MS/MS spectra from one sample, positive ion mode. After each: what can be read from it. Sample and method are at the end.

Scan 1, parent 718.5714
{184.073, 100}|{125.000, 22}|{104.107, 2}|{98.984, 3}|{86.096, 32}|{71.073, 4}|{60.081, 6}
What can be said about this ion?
[M+H]+ of PC O-32:1, C40H80NO7P (rule-based lipid annotation). Elutes at 292 s.
Peak formulas, by exact mass: m/z 184.073 C5H15NO4P+; m/z 125.000 C2H6O4P+; m/z 86.096 C5H12N+; m/z 60.081 C3H10N+

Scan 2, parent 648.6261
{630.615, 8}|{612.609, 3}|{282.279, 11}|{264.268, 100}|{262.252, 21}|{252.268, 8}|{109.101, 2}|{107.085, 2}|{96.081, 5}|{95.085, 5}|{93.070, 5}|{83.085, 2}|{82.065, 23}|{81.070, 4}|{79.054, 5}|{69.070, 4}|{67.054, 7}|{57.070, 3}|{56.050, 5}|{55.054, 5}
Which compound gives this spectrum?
Cer 18:1;O2/24:1, C42H81NO3, [M+H]+; ceramide by its class-specific fragments. Elutes at 293 s.
Peak formulas, by exact mass: m/z 630.615 C42H80NO2+; m/z 282.279 C18H36NO+; m/z 264.268 C18H34N+; m/z 262.252 C18H32N+; m/z 252.268 C17H34N+; m/z 96.081 C6H10N+; m/z 95.085 C7H11+; m/z 93.070 C7H9+; m/z 82.065 C5H8N+; m/z 81.070 C6H9+; m/z 79.054 C6H7+; m/z 67.054 C5H7+; m/z 56.050 C3H6N+; m/z 55.054 C4H7+

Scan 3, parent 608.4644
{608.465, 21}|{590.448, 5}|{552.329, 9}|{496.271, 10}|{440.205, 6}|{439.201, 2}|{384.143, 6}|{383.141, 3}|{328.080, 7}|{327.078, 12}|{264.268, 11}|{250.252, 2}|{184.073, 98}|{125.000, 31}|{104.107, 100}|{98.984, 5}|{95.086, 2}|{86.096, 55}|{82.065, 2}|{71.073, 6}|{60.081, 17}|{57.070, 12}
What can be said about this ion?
lysophosphatidylcholine; LPC 24:0; C32H66NO7P; [M+H]+. Elutes at 293 s.
Peak formulas, by exact mass: m/z 608.465 C32H67NO7P+ (precursor); m/z 264.268 C18H34N+; m/z 184.073 C5H15NO4P+; m/z 125.000 C2H6O4P+; m/z 104.107 C5H14NO+; m/z 98.984 H4O4P+; m/z 86.096 C5H12N+; m/z 60.081 C3H10N+; m/z 57.070 C4H9+

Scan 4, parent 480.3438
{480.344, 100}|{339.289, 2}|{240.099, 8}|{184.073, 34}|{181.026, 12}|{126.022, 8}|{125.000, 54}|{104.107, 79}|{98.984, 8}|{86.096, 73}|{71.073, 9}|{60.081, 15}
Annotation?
Ion formula C24H51NO6P+; adduct and structure open. Elutes at 293 s.
Peak formulas, by exact mass: m/z 480.344 C24H51NO6P+ (precursor); m/z 240.099 C8H19NO5P+; m/z 184.073 C5H15NO4P+; m/z 181.026 C5H10O5P+; m/z 125.000 C2H6O4P+; m/z 104.107 C5H14NO+; m/z 98.984 H4O4P+; m/z 86.096 C5H12N+; m/z 60.081 C3H10N+

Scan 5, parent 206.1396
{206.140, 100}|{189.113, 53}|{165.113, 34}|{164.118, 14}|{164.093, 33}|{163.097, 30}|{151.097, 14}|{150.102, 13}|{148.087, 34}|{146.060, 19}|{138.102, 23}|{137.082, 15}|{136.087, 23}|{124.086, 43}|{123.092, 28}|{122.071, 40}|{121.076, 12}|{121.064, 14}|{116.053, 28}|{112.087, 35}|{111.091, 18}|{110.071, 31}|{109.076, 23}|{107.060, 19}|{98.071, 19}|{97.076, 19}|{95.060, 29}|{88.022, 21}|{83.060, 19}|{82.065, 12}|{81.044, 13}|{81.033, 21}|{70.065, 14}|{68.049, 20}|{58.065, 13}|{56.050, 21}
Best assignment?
Tentative composition C10H16N5+. Elutes at 293 s.
Peak formulas, by exact mass: m/z 206.140 C10H16N5+ (precursor); m/z 189.113 C10H13N4+; m/z 165.113 C8H13N4+; m/z 164.118 C9H14N3+; m/z 164.093 C7H10N5+; m/z 163.097 C8H11N4+; m/z 151.097 C7H11N4+; m/z 150.102 C8H12N3+; m/z 148.087 C8H10N3+; m/z 138.102 C7H12N3+; m/z 137.082 C6H9N4+; m/z 136.087 C7H10N3+; m/z 124.086 C6H10N3+; m/z 123.092 C7H11N2+; m/z 122.071 C6H8N3+; m/z 121.076 C7H9N2+; m/z 112.087 C5H10N3+; m/z 111.091 C6H11N2+; m/z 110.071 C5H8N3+; m/z 109.076 C6H9N2+; m/z 107.060 C6H7N2+; m/z 98.071 C4H8N3+; m/z 97.076 C5H9N2+; m/z 95.060 C5H7N2+; m/z 83.060 C4H7N2+; m/z 82.065 C5H8N+; m/z 81.044 C4H5N2+; m/z 70.065 C4H8N+; m/z 68.049 C4H6N+; m/z 58.065 C3H8N+; m/z 56.050 C3H6N+

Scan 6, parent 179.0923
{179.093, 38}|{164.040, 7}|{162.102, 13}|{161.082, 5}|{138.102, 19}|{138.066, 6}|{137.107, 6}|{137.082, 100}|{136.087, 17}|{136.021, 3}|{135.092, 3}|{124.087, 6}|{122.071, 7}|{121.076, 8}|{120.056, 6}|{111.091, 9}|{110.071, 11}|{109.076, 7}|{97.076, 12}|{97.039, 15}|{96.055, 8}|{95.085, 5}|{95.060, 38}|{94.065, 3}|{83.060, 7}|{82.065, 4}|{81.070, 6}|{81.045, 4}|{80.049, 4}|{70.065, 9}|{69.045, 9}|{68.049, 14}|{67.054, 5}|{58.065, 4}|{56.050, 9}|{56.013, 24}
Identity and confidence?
Ion formula C8H11N4O+; adduct and structure open. Elutes at 294 s.
Peak formulas, by exact mass: m/z 179.093 C8H11N4O+ (precursor); m/z 161.082 C8H9N4+; m/z 138.066 C6H8N3O+; m/z 137.082 C6H9N4+; m/z 136.087 C7H10N3+; m/z 124.087 C6H10N3+; m/z 122.071 C6H8N3+; m/z 121.076 C7H9N2+; m/z 120.056 C6H6N3+; m/z 111.091 C6H11N2+; m/z 110.071 C5H8N3+; m/z 109.076 C6H9N2+; m/z 97.076 C5H9N2+; m/z 97.039 C4H5N2O+; m/z 96.055 C4H6N3+; m/z 95.060 C5H7N2+; m/z 83.060 C4H7N2+; m/z 81.070 C6H9+; m/z 70.065 C4H8N+; m/z 69.045 C3H5N2+; m/z 68.049 C4H6N+; m/z 67.054 C5H7+; m/z 58.065 C3H8N+; m/z 56.050 C3H6N+; m/z 56.013 C2H2NO+

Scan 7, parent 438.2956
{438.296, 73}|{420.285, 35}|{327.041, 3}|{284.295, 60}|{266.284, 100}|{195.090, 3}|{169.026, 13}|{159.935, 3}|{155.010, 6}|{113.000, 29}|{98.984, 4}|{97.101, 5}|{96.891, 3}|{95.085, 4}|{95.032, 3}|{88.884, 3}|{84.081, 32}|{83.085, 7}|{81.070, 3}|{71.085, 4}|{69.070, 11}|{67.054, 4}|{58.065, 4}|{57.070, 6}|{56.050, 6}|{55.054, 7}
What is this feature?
Tentative: LPE O-16:1 (C21H44NO6P, [M+H]+). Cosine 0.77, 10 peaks. Elutes at 294 s.
Peak formulas, by exact mass: m/z 438.296 C21H45NO6P+ (precursor); m/z 420.285 C21H43NO5P+; m/z 284.295 C18H38NO+; m/z 266.284 C18H36N+; m/z 155.010 C3H8O5P+; m/z 98.984 H4O4P+; m/z 97.101 C7H13+; m/z 95.085 C7H11+; m/z 84.081 C5H10N+; m/z 83.085 C6H11+; m/z 81.070 C6H9+

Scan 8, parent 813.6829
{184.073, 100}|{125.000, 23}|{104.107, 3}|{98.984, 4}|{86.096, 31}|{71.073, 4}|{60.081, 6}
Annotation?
Lipid: SM 42:2;O2 (C47H93N2O6P, [M+H]+). Elutes at 295 s.
Peak formulas, by exact mass: m/z 184.073 C5H15NO4P+; m/z 125.000 C2H6O4P+; m/z 98.984 H4O4P+; m/z 86.096 C5H12N+; m/z 60.081 C3H10N+

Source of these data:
Species: Mus musculus
Instrument: Q Exactive
Preparation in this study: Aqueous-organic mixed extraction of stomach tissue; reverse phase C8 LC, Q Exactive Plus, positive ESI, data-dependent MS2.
Sample metadata: time: 89 days; health: uninfected; method: C8 reverse phase, positive ESI, Q Exactive Plus, ddMS2; material: stomach tissue; stomach position: left
Data set: Mice GIMap Stomach Positive
